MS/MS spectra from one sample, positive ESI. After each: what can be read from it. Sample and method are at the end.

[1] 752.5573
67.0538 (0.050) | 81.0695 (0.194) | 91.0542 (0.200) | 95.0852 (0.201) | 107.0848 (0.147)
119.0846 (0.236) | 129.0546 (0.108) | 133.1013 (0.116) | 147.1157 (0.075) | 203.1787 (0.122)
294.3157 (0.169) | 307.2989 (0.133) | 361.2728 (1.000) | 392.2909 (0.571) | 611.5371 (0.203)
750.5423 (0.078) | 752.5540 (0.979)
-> Likely formula C43H78NO7P ([M+H]+, ion C43H79NO7P+). Elutes at 20.7 min.
Peak assignments: m/z 752.5540 C43H79NO7P+ precursor; m/z 611.5371 C41H71O3+; m/z 392.2909 C20H43NO4P+; m/z 361.2728 C23H37O3+; m/z 307.2989 C21H39O+; m/z 294.3157 C20H40N+; m/z 203.1787 C15H23+; m/z 147.1157 C11H15+; m/z 133.1013 C10H13+; m/z 129.0546 C6H9O3+; m/z 119.0846 C9H11+; m/z 107.0848 C8H11+; m/z 95.0852 C7H11+; m/z 91.0542 C7H7+; m/z 81.0695 C6H9+; m/z 67.0538 C5H7+

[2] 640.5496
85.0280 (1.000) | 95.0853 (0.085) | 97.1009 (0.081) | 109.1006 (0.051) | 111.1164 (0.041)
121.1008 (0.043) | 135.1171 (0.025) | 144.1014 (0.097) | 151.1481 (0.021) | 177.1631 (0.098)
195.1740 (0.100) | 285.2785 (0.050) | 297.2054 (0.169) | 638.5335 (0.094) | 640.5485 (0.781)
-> Precursor ion composition C38H74NO6+; no structure assigned. Elutes at 21.0 min.
Peak assignments: m/z 640.5485 C38H74NO6+ precursor; m/z 297.2054 C17H29O4+; m/z 285.2785 C18H37O2+; m/z 195.1740 C13H23O+; m/z 177.1631 C13H21+; m/z 121.1008 C9H13+; m/z 111.1164 C8H15+; m/z 109.1006 C8H13+; m/z 97.1009 C7H13+; m/z 95.0853 C7H11+; m/z 85.0280 C4H5O2+

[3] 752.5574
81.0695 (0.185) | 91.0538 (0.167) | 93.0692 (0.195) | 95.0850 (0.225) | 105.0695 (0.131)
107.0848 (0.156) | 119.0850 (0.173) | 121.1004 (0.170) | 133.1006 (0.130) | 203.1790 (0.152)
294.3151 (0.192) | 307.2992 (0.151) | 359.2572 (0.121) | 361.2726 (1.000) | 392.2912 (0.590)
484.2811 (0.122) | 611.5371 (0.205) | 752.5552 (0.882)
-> Likely formula C43H78NO7P ([M+H]+, ion C43H79NO7P+). Elutes at 20.4 min.
Peak assignments: m/z 752.5552 C43H79NO7P+ precursor; m/z 611.5371 C41H71O3+; m/z 484.2811 C25H43NO6P+; m/z 392.2912 C20H43NO4P+; m/z 361.2726 C23H37O3+; m/z 359.2572 C23H35O3+; m/z 307.2992 C21H39O+; m/z 294.3151 C20H40N+; m/z 203.1790 C15H23+; m/z 133.1006 C10H13+; m/z 121.1004 C9H13+; m/z 119.0850 C9H11+; m/z 107.0848 C8H11+; m/z 105.0695 C8H9+; m/z 95.0850 C7H11+; m/z 93.0692 C7H9+; m/z 91.0538 C7H7+; m/z 81.0695 C6H9+

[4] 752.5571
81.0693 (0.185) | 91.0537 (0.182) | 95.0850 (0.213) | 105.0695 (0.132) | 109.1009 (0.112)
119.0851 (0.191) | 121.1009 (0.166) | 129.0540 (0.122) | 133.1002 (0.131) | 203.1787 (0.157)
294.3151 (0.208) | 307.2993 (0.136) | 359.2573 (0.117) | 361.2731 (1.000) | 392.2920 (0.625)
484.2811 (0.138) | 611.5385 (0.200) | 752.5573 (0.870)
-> Likely formula C43H78NO7P ([M+H]+, ion C43H79NO7P+). Elutes at 20.4 min.
Peak assignments: m/z 752.5573 C43H79NO7P+ precursor; m/z 611.5385 C41H71O3+; m/z 484.2811 C25H43NO6P+; m/z 361.2731 C23H37O3+; m/z 359.2573 C23H35O3+; m/z 307.2993 C21H39O+; m/z 294.3151 C20H40N+; m/z 203.1787 C15H23+; m/z 133.1002 C10H13+; m/z 129.0540 C6H9O3+; m/z 121.1009 C9H13+; m/z 119.0851 C9H11+; m/z 109.1009 C8H13+; m/z 105.0695 C8H9+; m/z 95.0850 C7H11+; m/z 91.0537 C7H7+; m/z 81.0693 C6H9+

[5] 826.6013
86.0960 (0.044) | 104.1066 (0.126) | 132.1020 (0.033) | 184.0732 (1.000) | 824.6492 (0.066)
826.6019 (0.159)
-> Unassigned. Elutes at 20.1 min.

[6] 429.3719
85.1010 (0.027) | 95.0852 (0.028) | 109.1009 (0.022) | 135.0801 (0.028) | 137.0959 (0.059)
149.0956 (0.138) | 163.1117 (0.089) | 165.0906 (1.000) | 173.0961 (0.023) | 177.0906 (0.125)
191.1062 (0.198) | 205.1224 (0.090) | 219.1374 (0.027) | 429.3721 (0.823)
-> Composition C29H49O2+; not identified further. Likely class: Prenol lipids. Elutes at 20.2 min.
Peak assignments: m/z 429.3721 C29H49O2+ precursor; m/z 205.1224 C13H17O2+; m/z 191.1062 C12H15O2+; m/z 177.0906 C11H13O2+; m/z 165.0906 C10H13O2+; m/z 163.1117 C11H15O+; m/z 149.0956 C10H13O+; m/z 137.0959 C9H13O+

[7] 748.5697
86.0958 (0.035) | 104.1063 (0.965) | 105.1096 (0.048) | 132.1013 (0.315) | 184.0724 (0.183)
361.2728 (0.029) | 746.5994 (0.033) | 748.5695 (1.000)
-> Ion formula probably C44H78NO8+. Elutes at 21.0 min.
Peak assignments: m/z 748.5695 C44H78NO8+ precursor; m/z 132.1013 C6H14NO2+; m/z 104.1063 C5H14NO+

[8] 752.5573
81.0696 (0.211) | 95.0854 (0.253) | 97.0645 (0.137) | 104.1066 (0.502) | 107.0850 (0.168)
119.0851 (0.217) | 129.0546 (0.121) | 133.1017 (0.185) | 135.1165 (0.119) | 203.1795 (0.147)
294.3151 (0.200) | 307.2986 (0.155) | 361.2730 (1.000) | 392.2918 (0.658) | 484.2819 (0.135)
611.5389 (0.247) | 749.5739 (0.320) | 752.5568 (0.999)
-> Likely formula C43H78NO7P ([M+H]+, ion C43H79NO7P+). Elutes at 20.9 min.
Peak assignments: m/z 752.5568 C43H79NO7P+ precursor; m/z 611.5389 C41H71O3+; m/z 484.2819 C25H43NO6P+; m/z 361.2730 C23H37O3+; m/z 307.2986 C21H39O+; m/z 294.3151 C20H40N+; m/z 203.1795 C15H23+; m/z 135.1165 C10H15+; m/z 133.1017 C10H13+; m/z 129.0546 C6H9O3+; m/z 119.0851 C9H11+; m/z 107.0850 C8H11+; m/z 104.1066 C5H14NO+; m/z 97.0645 C6H9O+; m/z 95.0854 C7H11+; m/z 81.0696 C6H9+

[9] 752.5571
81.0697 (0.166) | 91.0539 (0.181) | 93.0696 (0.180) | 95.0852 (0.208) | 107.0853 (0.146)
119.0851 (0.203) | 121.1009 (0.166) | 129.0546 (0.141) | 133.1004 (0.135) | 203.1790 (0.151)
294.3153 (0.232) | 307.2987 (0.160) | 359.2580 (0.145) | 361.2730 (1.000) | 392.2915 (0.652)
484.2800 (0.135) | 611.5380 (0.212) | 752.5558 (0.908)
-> Composition C43H79NO7P+; not identified further. Likely class: Glycerophospholipids. Elutes at 19.9 min.
Peak assignments: m/z 752.5558 C43H79NO7P+ precursor; m/z 611.5380 C41H71O3+; m/z 484.2800 C25H43NO6P+; m/z 361.2730 C23H37O3+; m/z 359.2580 C23H35O3+; m/z 307.2987 C21H39O+; m/z 294.3153 C20H40N+; m/z 203.1790 C15H23+; m/z 133.1004 C10H13+; m/z 129.0546 C6H9O3+; m/z 121.1009 C9H13+; m/z 119.0851 C9H11+; m/z 107.0853 C8H11+; m/z 95.0852 C7H11+; m/z 93.0696 C7H9+; m/z 91.0539 C7H7+; m/z 81.0697 C6H9+

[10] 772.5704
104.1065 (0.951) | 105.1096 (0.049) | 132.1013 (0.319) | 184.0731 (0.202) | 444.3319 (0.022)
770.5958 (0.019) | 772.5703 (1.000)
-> Ion formula probably C46H78NO8+. Elutes at 20.9 min.
Peak assignments: m/z 772.5703 C46H78NO8+ precursor; m/z 132.1013 C6H14NO2+; m/z 104.1065 C5H14NO+

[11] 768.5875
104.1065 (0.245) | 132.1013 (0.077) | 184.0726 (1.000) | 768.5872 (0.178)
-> [M+H]+ of PC O-36:4, C44H82NO7P (rule-based lipid annotation). Sum composition; the individual chains are not resolved. Elutes at 21.0 min.
Peak assignments: m/z 768.5872 C44H83NO7P+ precursor; m/z 132.1013 C6H14NO2+; m/z 104.1065 C5H14NO+

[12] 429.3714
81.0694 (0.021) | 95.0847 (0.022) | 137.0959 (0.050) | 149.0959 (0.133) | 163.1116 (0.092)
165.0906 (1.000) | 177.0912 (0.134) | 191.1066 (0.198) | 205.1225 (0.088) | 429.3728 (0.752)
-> Composition C29H49O2+; not identified further. Elutes at 20.2 min.
Peak assignments: m/z 429.3728 C29H49O2+ precursor; m/z 205.1225 C13H17O2+; m/z 191.1066 C12H15O2+; m/z 177.0912 C11H13O2+; m/z 165.0906 C10H13O2+; m/z 163.1116 C11H15O+; m/z 149.0959 C10H13O+; m/z 137.0959 C9H13O+

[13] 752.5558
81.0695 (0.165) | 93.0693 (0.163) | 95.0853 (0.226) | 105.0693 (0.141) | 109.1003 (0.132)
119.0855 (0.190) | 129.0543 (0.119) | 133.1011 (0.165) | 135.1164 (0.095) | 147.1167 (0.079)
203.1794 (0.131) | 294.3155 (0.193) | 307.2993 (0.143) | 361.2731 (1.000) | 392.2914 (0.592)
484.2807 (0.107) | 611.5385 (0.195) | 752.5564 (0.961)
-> Likely formula C43H78NO7P ([M+H]+, ion C43H79NO7P+). Elutes at 20.9 min.
Peak assignments: m/z 752.5564 C43H79NO7P+ precursor; m/z 611.5385 C41H71O3+; m/z 484.2807 C25H43NO6P+; m/z 392.2914 C20H43NO4P+; m/z 361.2731 C23H37O3+; m/z 307.2993 C21H39O+; m/z 294.3155 C20H40N+; m/z 203.1794 C15H23+; m/z 147.1167 C11H15+; m/z 135.1164 C10H15+; m/z 133.1011 C10H13+; m/z 129.0543 C6H9O3+; m/z 119.0855 C9H11+; m/z 109.1003 C8H13+; m/z 105.0693 C8H9+; m/z 95.0853 C7H11+; m/z 93.0693 C7H9+; m/z 81.0695 C6H9+

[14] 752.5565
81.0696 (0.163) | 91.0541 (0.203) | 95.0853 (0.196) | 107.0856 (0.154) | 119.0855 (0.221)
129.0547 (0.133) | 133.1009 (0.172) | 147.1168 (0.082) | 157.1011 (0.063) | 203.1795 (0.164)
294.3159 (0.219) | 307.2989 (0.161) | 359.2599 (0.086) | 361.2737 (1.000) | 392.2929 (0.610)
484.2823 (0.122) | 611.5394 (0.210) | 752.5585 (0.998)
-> Lipid PE O-38:5 (C43H78NO7P, [M+H]+); chains and positions are not fixed. Elutes at 20.9 min.
Peak assignments: m/z 752.5585 C43H79NO7P+ precursor; m/z 611.5394 C41H71O3+; m/z 484.2823 C25H43NO6P+; m/z 392.2929 C27H38NO+; m/z 361.2737 C23H37O3+; m/z 307.2989 C21H39O+; m/z 203.1795 C15H23+; m/z 157.1011 C12H13+; m/z 147.1168 C11H15+; m/z 133.1009 C10H13+; m/z 129.0547 C6H9O3+; m/z 119.0855 C9H11+; m/z 107.0856 C8H11+; m/z 95.0853 C7H11+; m/z 91.0541 C7H7+; m/z 81.0696 C6H9+

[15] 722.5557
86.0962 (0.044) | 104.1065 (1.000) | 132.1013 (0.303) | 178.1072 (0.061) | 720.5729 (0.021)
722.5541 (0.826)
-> Likely formula C42H75NO8 ([M+H]+, ion C42H76NO8+). Elutes at 20.9 min.
Peak assignments: m/z 722.5541 C42H76NO8+ precursor; m/z 178.1072 C7H16NO4+; m/z 132.1013 C6H14NO2+; m/z 104.1065 C5H14NO+; m/z 86.0962 C5H12N+

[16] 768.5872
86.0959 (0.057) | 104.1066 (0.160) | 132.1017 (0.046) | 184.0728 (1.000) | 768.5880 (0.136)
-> Lipid PC O-36:4 (C44H82NO7P, [M+H]+); chains and positions are not fixed. Elutes at 20.8 min.
Peak assignments: m/z 768.5880 C44H83NO7P+ precursor; m/z 132.1017 C6H14NO2+; m/z 104.1066 C5H14NO+; m/z 86.0959 C5H12N+

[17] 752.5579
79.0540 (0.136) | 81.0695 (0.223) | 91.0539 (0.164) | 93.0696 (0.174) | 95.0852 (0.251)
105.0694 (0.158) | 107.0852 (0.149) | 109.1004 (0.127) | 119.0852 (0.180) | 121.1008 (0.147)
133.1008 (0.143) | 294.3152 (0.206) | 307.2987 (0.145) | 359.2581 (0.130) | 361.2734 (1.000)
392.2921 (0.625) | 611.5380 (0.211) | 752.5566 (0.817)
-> Likely formula C43H78NO7P ([M+H]+, ion C43H79NO7P+). Elutes at 20.2 min.
Peak assignments: m/z 752.5566 C43H79NO7P+ precursor; m/z 611.5380 C41H71O3+; m/z 361.2734 C23H37O3+; m/z 359.2581 C23H35O3+; m/z 307.2987 C21H39O+; m/z 294.3152 C20H40N+; m/z 133.1008 C10H13+; m/z 121.1008 C9H13+; m/z 119.0852 C9H11+; m/z 109.1004 C8H13+; m/z 107.0852 C8H11+; m/z 105.0694 C8H9+; m/z 95.0852 C7H11+; m/z 93.0696 C7H9+; m/z 91.0539 C7H7+; m/z 81.0695 C6H9+; m/z 79.0540 C6H7+

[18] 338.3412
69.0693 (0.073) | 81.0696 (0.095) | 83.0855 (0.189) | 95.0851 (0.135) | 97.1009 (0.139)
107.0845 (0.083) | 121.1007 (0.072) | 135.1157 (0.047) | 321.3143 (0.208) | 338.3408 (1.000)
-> Composition C22H44NO+; not identified further. Elutes at 20.0 min.
Peak assignments: m/z 338.3408 C22H44NO+ precursor; m/z 321.3143 C22H41O+ (NH3 lost); m/z 135.1157 C10H15+; m/z 121.1007 C9H13+; m/z 107.0845 C8H11+; m/z 97.1009 C7H13+; m/z 95.0851 C7H11+; m/z 83.0855 C6H11+; m/z 81.0696 C6H9+; m/z 69.0693 C5H9+

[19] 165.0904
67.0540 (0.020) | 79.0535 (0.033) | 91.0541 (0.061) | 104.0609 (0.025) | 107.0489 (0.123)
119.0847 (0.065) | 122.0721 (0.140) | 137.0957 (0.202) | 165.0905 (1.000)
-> Composition C10H13O2+; not identified further. Elutes at 20.2 min.
Peak assignments: m/z 165.0905 C10H13O2+ precursor; m/z 137.0957 C9H13O+ (CO lost); m/z 122.0721 C8H10O+•; m/z 119.0847 C9H11+ (CH2O2 lost); m/z 107.0489 C7H7O+ (C3H6O lost); m/z 104.0609 C8H8+•; m/z 91.0541 C7H7+ (C3H6O2 lost); m/z 79.0535 C6H7+ (C4H6O2 lost); m/z 67.0540 C5H7+ (C5H6O2 lost)

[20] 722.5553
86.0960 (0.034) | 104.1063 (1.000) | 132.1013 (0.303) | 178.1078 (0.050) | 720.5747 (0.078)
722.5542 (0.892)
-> Likely formula C42H75NO8 ([M+H]+, ion C42H76NO8+). Elutes at 21.0 min.
Peak assignments: m/z 722.5542 C42H76NO8+ precursor; m/z 132.1013 C6H14NO2+; m/z 104.1063 C5H14NO+

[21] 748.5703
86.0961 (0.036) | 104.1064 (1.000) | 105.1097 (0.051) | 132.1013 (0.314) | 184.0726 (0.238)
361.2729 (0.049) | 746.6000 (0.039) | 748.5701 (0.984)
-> Ion formula probably C44H78NO8+. Elutes at 21.0 min.
Peak assignments: m/z 748.5701 C44H78NO8+ precursor; m/z 361.2729 C23H37O3+; m/z 132.1013 C6H14NO2+; m/z 104.1064 C5H14NO+

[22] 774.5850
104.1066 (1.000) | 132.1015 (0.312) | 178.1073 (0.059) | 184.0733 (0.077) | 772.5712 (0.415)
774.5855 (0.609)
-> Ion formula probably C46H80NO8+. Elutes at 21.1 min.
Peak assignments: m/z 774.5855 C46H80NO8+ precursor; m/z 178.1073 C7H16NO4+; m/z 132.1015 C6H14NO2+; m/z 104.1066 C5H14NO+

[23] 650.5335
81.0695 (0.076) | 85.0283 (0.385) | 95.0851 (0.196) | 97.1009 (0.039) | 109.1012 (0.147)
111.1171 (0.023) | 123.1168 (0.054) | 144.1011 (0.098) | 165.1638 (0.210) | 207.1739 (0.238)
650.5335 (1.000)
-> Formula only (level 4): ion C39H72NO6+; adduct uncertain. Elutes at 20.5 min.
Peak assignments: m/z 650.5335 C39H72NO6+ precursor; m/z 207.1739 C14H23O+; m/z 165.1638 C12H21+; m/z 123.1168 C9H15+; m/z 111.1171 C8H15+; m/z 109.1012 C8H13+; m/z 97.1009 C7H13+; m/z 95.0851 C7H11+; m/z 85.0283 C4H5O2+; m/z 81.0695 C6H9+

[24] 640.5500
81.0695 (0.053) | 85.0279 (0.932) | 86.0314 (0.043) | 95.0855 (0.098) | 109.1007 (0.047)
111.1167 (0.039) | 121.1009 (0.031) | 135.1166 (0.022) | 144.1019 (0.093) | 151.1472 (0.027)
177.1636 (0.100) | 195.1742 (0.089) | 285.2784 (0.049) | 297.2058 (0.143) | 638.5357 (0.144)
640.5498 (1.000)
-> The ion is best explained as C38H74NO6+. Elutes at 21.0 min.
Peak assignments: m/z 640.5498 C38H74NO6+ precursor; m/z 297.2058 C17H29O4+; m/z 285.2784 C18H37O2+; m/z 195.1742 C13H23O+; m/z 177.1636 C13H21+; m/z 111.1167 C8H15+; m/z 109.1007 C8H13+; m/z 95.0855 C7H11+; m/z 85.0279 C4H5O2+; m/z 81.0695 C6H9+

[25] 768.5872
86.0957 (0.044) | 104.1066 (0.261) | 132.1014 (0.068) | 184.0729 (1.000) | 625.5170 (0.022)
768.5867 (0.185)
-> [M+H]+ of PC O-36:4, C44H82NO7P (rule-based lipid annotation). Elutes at 21.1 min.
Peak assignments: m/z 768.5867 C44H83NO7P+ precursor; m/z 132.1014 C6H14NO2+; m/z 104.1066 C5H14NO+; m/z 86.0957 C5H12N+

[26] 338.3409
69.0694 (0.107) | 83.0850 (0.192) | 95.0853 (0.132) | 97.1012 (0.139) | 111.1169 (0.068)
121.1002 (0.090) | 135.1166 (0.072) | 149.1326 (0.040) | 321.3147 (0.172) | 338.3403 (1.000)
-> Composition C22H44NO+; not identified further. Elutes at 19.9 min.
Peak assignments: m/z 338.3403 C22H44NO+ precursor; m/z 321.3147 C22H41O+ (NH3 lost); m/z 149.1326 C11H17+; m/z 135.1166 C10H15+; m/z 121.1002 C9H13+; m/z 111.1169 C8H15+; m/z 97.1012 C7H13+; m/z 95.0853 C7H11+; m/z 83.0850 C6H11+; m/z 69.0694 C5H9+

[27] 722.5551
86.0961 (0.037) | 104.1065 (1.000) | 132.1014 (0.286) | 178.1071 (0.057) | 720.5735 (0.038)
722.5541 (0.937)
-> Likely formula C42H75NO8 ([M+H]+, ion C42H76NO8+). Elutes at 21.0 min.
Peak assignments: m/z 722.5541 C42H76NO8+ precursor; m/z 178.1071 C7H16NO4+; m/z 132.1014 C6H14NO2+; m/z 104.1065 C5H14NO+

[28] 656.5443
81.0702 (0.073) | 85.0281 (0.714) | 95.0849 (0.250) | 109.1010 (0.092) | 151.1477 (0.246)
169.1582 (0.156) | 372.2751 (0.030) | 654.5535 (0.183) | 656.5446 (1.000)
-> C38H74NO7+ fits the precursor and fragments; [M+H]+ of C38H73NO7. Structure not assigned. Elutes at 21.0 min.
Peak assignments: m/z 656.5446 C38H74NO7+ precursor; m/z 169.1582 C11H21O+; m/z 151.1477 C11H19+; m/z 109.1010 C8H13+; m/z 95.0849 C7H11+; m/z 85.0281 C4H5O2+; m/z 81.0702 C6H9+

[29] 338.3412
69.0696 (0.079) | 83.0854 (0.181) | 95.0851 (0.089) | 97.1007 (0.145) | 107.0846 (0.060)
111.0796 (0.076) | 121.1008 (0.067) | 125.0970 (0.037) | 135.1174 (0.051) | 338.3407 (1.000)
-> Composition C22H44NO+; not identified further. Elutes at 20.4 min.
Peak assignments: m/z 338.3407 C22H44NO+ precursor; m/z 121.1008 C9H13+; m/z 111.0796 C7H11O+; m/z 107.0846 C8H11+; m/z 97.1007 C7H13+; m/z 95.0851 C7H11+; m/z 83.0854 C6H11+; m/z 69.0696 C5H9+

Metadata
Species: Orbicella faveolata
MS platform: impact II
Study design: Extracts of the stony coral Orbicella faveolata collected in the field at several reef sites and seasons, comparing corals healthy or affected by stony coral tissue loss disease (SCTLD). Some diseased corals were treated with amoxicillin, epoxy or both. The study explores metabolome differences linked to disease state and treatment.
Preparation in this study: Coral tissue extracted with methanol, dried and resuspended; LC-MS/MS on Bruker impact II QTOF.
Time: Summer
Material: coral tissue extract
Setting: ECA
Project: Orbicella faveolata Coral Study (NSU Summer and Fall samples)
